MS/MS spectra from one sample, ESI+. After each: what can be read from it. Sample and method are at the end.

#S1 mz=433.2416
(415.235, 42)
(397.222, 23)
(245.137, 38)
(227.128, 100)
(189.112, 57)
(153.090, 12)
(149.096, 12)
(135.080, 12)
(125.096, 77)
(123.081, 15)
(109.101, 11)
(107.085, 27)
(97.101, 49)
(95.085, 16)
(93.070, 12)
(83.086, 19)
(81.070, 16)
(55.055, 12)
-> Best ion formula, uncertain: C21H37O9+. Observed at 4.6 min.
Peak assignments: 397.222 C21H33O7+; 227.128 C12H19O4+; 189.112 C9H17O4+; 153.090 C9H13O2+; 149.096 C10H13O+; 135.080 C9H11O+; 125.096 C8H13O+; 123.081 C8H11O+; 109.101 C8H13+; 107.085 C8H11+; 97.101 C7H13+; 95.085 C7H11+; 93.070 C7H9+; 83.086 C6H11+; 81.070 C6H9+; 55.055 C4H7+

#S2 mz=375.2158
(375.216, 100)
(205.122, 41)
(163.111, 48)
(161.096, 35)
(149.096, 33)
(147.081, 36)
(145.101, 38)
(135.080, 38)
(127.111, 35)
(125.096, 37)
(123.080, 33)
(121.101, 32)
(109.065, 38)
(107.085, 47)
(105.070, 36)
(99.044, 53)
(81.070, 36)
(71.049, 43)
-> The ion is C22H31O5+. Observed at 4.6 min.
Peak assignments: 375.216 C22H31O5+ (precursor); 205.122 C13H17O2+; 163.111 C11H15O+; 161.096 C11H13O+; 149.096 C10H13O+; 147.081 C10H11O+; 145.101 C11H13+; 135.080 C9H11O+; 127.111 C8H15O+; 125.096 C8H13O+; 123.080 C8H11O+; 121.101 C9H13+; 109.065 C7H9O+; 107.085 C8H11+; 105.070 C8H9+; 99.044 C5H7O2+; 81.070 C6H9+; 71.049 C4H7O+

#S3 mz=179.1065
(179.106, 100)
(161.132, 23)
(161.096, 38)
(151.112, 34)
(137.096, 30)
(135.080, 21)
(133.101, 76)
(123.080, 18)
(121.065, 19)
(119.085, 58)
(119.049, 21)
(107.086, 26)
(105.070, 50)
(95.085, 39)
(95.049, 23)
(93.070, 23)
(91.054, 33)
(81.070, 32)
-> C11H14O2, [M+H]+: C=CCc1cc(OC)c(O)cc1C or an isomer (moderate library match). Observed at 4.7 min.
Peak assignments: 179.106 C11H15O2+ (precursor); 161.096 C11H13O+; 151.112 C10H15O+; 137.096 C9H13O+; 135.080 C9H11O+; 133.101 C10H13+; 123.080 C8H11O+; 121.065 C8H9O+; 119.085 C9H11+; 107.086 C8H11+; 105.070 C8H9+; 95.049 C6H7O+; 93.070 C7H9+; 91.054 C7H7+; 81.070 C6H9+

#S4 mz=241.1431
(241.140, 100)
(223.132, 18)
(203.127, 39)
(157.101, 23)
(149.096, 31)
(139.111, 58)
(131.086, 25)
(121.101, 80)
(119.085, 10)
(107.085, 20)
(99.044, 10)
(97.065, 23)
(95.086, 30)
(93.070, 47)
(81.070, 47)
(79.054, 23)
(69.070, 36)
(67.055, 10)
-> Unassigned. Observed at 4.7 min.

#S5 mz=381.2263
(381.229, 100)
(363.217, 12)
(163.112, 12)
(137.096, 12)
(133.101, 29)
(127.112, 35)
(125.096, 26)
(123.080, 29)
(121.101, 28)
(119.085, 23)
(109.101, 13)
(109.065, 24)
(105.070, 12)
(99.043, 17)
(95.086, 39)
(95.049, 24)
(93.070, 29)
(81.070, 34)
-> Best ion formula, uncertain: C21H33O6+. Observed at 4.7 min.
Peak assignments: 381.229 C21H33O6+ (precursor); 363.217 C21H31O5+; 163.112 C11H15O+; 137.096 C9H13O+; 133.101 C10H13+; 127.112 C8H15O+; 125.096 C8H13O+; 123.080 C8H11O+; 121.101 C9H13+; 119.085 C9H11+; 109.101 C8H13+; 109.065 C7H9O+; 105.070 C8H9+; 99.043 C5H7O2+; 95.086 C7H11+; 95.049 C6H7O+; 93.070 C7H9+; 81.070 C6H9+

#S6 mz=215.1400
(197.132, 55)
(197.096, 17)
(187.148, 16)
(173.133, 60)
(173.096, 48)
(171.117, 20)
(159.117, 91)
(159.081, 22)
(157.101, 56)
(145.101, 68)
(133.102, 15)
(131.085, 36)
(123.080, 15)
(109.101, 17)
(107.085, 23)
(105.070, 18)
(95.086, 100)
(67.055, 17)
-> The ion is C15H19O+. Observed at 4.7 min.
Peak assignments: 197.132 C15H17+; 187.148 C14H19+; 173.133 C13H17+; 173.096 C12H13O+; 171.117 C13H15+; 159.117 C12H15+; 159.081 C11H11O+; 157.101 C12H13+; 145.101 C11H13+; 133.102 C10H13+; 131.085 C10H11+; 123.080 C8H11O+; 109.101 C8H13+; 107.085 C8H11+; 105.070 C8H9+; 95.086 C7H11+; 67.055 C5H7+

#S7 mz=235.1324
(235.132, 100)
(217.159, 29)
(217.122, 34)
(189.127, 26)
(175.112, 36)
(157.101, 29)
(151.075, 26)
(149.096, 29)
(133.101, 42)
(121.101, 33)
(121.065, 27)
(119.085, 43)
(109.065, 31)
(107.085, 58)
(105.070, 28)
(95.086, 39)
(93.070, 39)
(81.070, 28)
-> The ion is C14H19O3+. Observed at 4.7 min.
Peak assignments: 235.132 C14H19O3+ (precursor); 217.122 C14H17O2+; 189.127 C13H17O+; 175.112 C12H15O+; 157.101 C12H13+; 151.075 C9H11O2+; 149.096 C10H13O+; 133.101 C10H13+; 121.101 C9H13+; 121.065 C8H9O+; 119.085 C9H11+; 109.065 C7H9O+; 107.085 C8H11+; 105.070 C8H9+; 95.086 C7H11+; 93.070 C7H9+; 81.070 C6H9+

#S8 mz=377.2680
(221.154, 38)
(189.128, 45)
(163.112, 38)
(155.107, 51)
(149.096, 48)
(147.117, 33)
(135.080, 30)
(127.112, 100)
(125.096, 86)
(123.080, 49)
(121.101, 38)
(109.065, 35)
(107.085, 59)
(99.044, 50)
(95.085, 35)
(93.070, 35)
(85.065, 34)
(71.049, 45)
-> Best ion formula, uncertain: C23H37O4+. This ion alone may not settle the call. Observed at 4.7 min.
Peak assignments: 221.154 C14H21O2+; 189.128 C13H17O+; 163.112 C11H15O+; 155.107 C9H15O2+; 149.096 C10H13O+; 147.117 C11H15+; 135.080 C9H11O+; 127.112 C8H15O+; 125.096 C8H13O+; 123.080 C8H11O+; 121.101 C9H13+; 109.065 C7H9O+; 107.085 C8H11+; 99.044 C5H7O2+; 95.085 C7H11+; 93.070 C7H9+; 85.065 C5H9O+; 71.049 C4H7O+

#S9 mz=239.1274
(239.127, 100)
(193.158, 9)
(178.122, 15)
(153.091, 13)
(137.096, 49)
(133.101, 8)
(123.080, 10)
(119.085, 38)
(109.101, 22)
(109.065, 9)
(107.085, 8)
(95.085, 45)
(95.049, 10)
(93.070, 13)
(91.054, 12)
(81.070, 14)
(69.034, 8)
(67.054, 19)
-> The ion is C13H19O4+. Observed at 4.8 min.
Peak assignments: 239.127 C13H19O4+ (precursor); 153.091 C9H13O2+; 137.096 C9H13O+; 133.101 C10H13+; 123.080 C8H11O+; 119.085 C9H11+; 109.101 C8H13+; 109.065 C7H9O+; 107.085 C8H11+; 95.085 C7H11+; 95.049 C6H7O+; 93.070 C7H9+; 91.054 C7H7+; 81.070 C6H9+; 69.034 C4H5O+; 67.054 C5H7+

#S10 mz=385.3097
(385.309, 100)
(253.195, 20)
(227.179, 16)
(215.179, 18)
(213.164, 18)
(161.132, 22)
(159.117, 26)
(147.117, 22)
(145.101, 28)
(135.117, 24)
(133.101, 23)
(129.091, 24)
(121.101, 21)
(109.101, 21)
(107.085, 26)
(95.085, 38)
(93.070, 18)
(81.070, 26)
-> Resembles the [M+H-H2O]+ spectrum of 24-oxocholesterol (LMST01010133) (CC(C)C(=O)CCC(C)C1CCC2C3CC=C4CC(O)CCC4(C)C3CCC12C, m/z 383.3308); the precursor differs by +O -CH2. (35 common, 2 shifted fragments) Ion formula C26H41O2+. Treat the relationship as a lead only. Observed at 4.8 min.
Peak assignments: 385.309 C26H41O2+ (precursor); 253.195 C19H25+; 215.179 C16H23+; 213.164 C16H21+; 161.132 C12H17+; 159.117 C12H15+; 147.117 C11H15+; 145.101 C11H13+; 135.117 C10H15+; 133.101 C10H13+; 129.091 C7H13O2+; 121.101 C9H13+; 109.101 C8H13+; 107.085 C8H11+; 95.085 C7H11+; 93.070 C7H9+; 81.070 C6H9+

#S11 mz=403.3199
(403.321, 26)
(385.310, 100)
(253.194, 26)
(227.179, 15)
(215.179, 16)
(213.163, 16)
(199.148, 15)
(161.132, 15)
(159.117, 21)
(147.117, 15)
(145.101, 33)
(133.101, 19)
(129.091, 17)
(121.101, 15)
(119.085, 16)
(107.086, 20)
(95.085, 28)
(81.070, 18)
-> The ion is C26H43O3+. Likely class: Steroids and steroid derivatives. Observed at 4.8 min.
Peak assignments: 403.321 C26H43O3+ (precursor); 385.310 C26H41O2+; 227.179 C17H23+; 215.179 C16H23+; 213.163 C16H21+; 199.148 C15H19+; 161.132 C12H17+; 159.117 C12H15+; 147.117 C11H15+; 145.101 C11H13+; 133.101 C10H13+; 129.091 C7H13O2+; 121.101 C9H13+; 119.085 C9H11+; 107.086 C8H11+; 95.085 C7H11+; 81.070 C6H9+

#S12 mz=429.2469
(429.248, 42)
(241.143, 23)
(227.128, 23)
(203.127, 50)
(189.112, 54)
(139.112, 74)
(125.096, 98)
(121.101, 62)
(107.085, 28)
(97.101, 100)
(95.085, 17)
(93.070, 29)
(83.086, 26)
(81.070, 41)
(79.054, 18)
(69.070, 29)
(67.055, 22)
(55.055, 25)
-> The ion is C22H37O8+. Observed at 4.8 min.
Peak assignments: 429.248 C22H37O8+ (precursor); 241.143 C13H21O4+; 227.128 C12H19O4+; 203.127 C10H19O4+; 189.112 C9H17O4+; 139.112 C9H15O+; 125.096 C8H13O+; 121.101 C9H13+; 107.085 C8H11+; 97.101 C7H13+; 95.085 C7H11+; 93.070 C7H9+; 83.086 C6H11+; 81.070 C6H9+; 79.054 C6H7+; 69.070 C5H9+; 67.055 C5H7+; 55.055 C4H7+

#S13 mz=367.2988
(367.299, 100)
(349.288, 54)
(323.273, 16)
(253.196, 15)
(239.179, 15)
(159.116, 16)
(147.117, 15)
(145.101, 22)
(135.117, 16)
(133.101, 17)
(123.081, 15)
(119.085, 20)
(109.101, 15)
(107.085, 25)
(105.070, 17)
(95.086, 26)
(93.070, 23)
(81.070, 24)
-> The ion is C26H39O+. Likely class: Steroids and steroid derivatives. Observed at 4.8 min.
Peak assignments: 367.299 C26H39O+ (precursor); 349.288 C26H37+; 323.273 C24H35+; 253.196 C19H25+; 239.179 C18H23+; 159.116 C12H15+; 147.117 C11H15+; 145.101 C11H13+; 135.117 C10H15+; 133.101 C10H13+; 123.081 C8H11O+; 119.085 C9H11+; 109.101 C8H13+; 107.085 C8H11+; 105.070 C8H9+; 95.086 C7H11+; 93.070 C7H9+; 81.070 C6H9+

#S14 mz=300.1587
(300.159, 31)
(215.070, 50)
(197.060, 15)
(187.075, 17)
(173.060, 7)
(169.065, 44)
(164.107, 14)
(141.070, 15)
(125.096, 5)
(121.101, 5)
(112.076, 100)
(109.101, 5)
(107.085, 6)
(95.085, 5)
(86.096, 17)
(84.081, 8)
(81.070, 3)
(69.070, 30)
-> Likely formula C18H21NO3 ([M+H]+, ion C18H22NO3+). Observed at 4.8 min.
Peak assignments: 300.159 C18H22NO3+ (precursor); 215.070 C13H11O3+; 197.060 C13H9O2+; 187.075 C12H11O2+; 173.060 C11H9O2+; 169.065 C12H9O+; 164.107 C10H14NO+; 141.070 C11H9+; 125.096 C8H13O+; 121.101 C9H13+; 112.076 C6H10NO+; 109.101 C8H13+; 107.085 C8H11+; 95.085 C7H11+; 86.096 C5H12N+; 84.081 C5H10N+; 69.070 C5H9+
Chance of each structure for C18H21NO3 [M+H]+: O=C(C=CC=CC=Cc1ccc(O)c(O)c1)N1CCCCC1 0.45; O=C(CC=CC=Cc1ccc2c(c1)OCO2)N1CCCCC1 0.09; other 0.46

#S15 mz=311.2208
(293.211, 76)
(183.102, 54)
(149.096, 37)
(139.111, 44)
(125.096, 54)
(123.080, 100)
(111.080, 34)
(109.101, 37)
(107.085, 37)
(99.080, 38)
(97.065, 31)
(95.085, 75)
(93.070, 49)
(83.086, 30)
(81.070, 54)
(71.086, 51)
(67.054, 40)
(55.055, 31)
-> The ion is C18H31O4+. Observed at 4.8 min.
Peak assignments: 293.211 C18H29O3+; 183.102 C10H15O3+; 149.096 C10H13O+; 139.111 C9H15O+; 125.096 C8H13O+; 123.080 C8H11O+; 111.080 C7H11O+; 109.101 C8H13+; 107.085 C8H11+; 99.080 C6H11O+; 97.065 C6H9O+; 95.085 C7H11+; 93.070 C7H9+; 83.086 C6H11+; 81.070 C6H9+; 71.086 C5H11+; 67.054 C5H7+; 55.055 C4H7+
Chance of each structure for C18H30O4 [M+H]+: Sterebin A, CC(=O)C=CC1C(C)(O)C(O)C(O)C2C(C)(C)CCCC21C 0.16; other 0.84

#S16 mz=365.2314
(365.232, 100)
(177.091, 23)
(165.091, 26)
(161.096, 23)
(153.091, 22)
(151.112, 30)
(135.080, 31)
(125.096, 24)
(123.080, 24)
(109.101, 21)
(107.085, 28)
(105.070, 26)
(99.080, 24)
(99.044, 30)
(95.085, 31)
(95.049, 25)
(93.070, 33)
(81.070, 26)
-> Best ion formula, uncertain: C21H33O5+. Observed at 4.9 min.
Peak assignments: 365.232 C21H33O5+ (precursor); 177.091 C11H13O2+; 165.091 C10H13O2+; 161.096 C11H13O+; 153.091 C9H13O2+; 151.112 C10H15O+; 135.080 C9H11O+; 125.096 C8H13O+; 123.080 C8H11O+; 109.101 C8H13+; 107.085 C8H11+; 105.070 C8H9+; 99.080 C6H11O+; 99.044 C5H7O2+; 95.085 C7H11+; 95.049 C6H7O+; 93.070 C7H9+; 81.070 C6H9+

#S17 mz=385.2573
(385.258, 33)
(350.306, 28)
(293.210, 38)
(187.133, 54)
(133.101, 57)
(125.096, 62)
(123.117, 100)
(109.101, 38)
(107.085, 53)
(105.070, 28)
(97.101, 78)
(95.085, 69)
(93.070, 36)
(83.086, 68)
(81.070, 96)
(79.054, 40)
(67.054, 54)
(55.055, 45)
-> Best ion formula, uncertain: C21H37O6+. Observed at 4.9 min.
Peak assignments: 385.258 C21H37O6+ (precursor); 187.133 C10H19O3+; 133.101 C10H13+; 125.096 C8H13O+; 123.117 C9H15+; 109.101 C8H13+; 107.085 C8H11+; 105.070 C8H9+; 97.101 C7H13+; 95.085 C7H11+; 93.070 C7H9+; 83.086 C6H11+; 81.070 C6H9+; 79.054 C6H7+; 67.054 C5H7+; 55.055 C4H7+

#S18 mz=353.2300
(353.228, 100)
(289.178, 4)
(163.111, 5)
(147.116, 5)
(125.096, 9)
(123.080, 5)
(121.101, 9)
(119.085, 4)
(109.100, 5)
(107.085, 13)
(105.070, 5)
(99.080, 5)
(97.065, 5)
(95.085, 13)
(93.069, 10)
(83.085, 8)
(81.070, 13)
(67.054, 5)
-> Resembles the [M+H]+ spectrum of FA 20:3;O2 (m/z 339.2530); the precursor differs by +O -H2. 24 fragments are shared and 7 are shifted. Likely C20H32O5, observed as [M+H]+. The scaffold is a hypothesis. Observed at 4.9 min.
Peak assignments: 353.228 C20H33O5+ (precursor); 163.111 C11H15O+; 147.116 C11H15+; 125.096 C8H13O+; 123.080 C8H11O+; 121.101 C9H13+; 119.085 C9H11+; 109.100 C8H13+; 107.085 C8H11+; 105.070 C8H9+; 99.080 C6H11O+; 97.065 C6H9O+; 95.085 C7H11+; 93.069 C7H9+; 83.085 C6H11+; 81.070 C6H9+; 67.054 C5H7+

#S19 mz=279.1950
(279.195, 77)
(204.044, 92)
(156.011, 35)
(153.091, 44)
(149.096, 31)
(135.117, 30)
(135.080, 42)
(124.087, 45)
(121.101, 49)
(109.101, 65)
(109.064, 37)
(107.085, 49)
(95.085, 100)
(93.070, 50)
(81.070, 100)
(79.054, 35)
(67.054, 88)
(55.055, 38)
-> The ion is C17H27O3+. Observed at 4.9 min.
Peak assignments: 279.195 C17H27O3+ (precursor); 153.091 C9H13O2+; 149.096 C10H13O+; 135.117 C10H15+; 135.080 C9H11O+; 121.101 C9H13+; 109.101 C8H13+; 109.064 C7H9O+; 107.085 C8H11+; 95.085 C7H11+; 93.070 C7H9+; 81.070 C6H9+; 79.054 C6H7+; 67.054 C5H7+; 55.055 C4H7+

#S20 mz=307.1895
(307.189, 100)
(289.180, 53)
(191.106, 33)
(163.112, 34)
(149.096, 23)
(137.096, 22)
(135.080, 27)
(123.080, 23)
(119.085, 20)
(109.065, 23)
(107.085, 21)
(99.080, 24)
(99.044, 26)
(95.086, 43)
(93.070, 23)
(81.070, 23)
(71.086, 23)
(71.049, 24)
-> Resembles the [M+H-H2O]+ spectrum of FA 18:3;O2 (m/z 293.2111); the precursor differs by +O -H2. (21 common, 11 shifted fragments) Ion formula C18H27O4+. The link is tentative. Observed at 4.9 min.
Peak assignments: 307.189 C18H27O4+ (precursor); 289.180 C18H25O3+; 191.106 C12H15O2+; 163.112 C11H15O+; 149.096 C10H13O+; 137.096 C9H13O+; 135.080 C9H11O+; 123.080 C8H11O+; 119.085 C9H11+; 109.065 C7H9O+; 107.085 C8H11+; 99.044 C5H7O2+; 95.086 C7H11+; 93.070 C7H9+; 81.070 C6H9+; 71.049 C4H7O+

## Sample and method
Species: Homo sapiens
Mass spectrometer: Q Exactive
Material: stool
Method: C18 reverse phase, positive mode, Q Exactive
Treatment: sleep restriction/sleep loss
Extract: ethanol-water (9:1)
Time: visit 2
Data set: ONR Primary - Stool
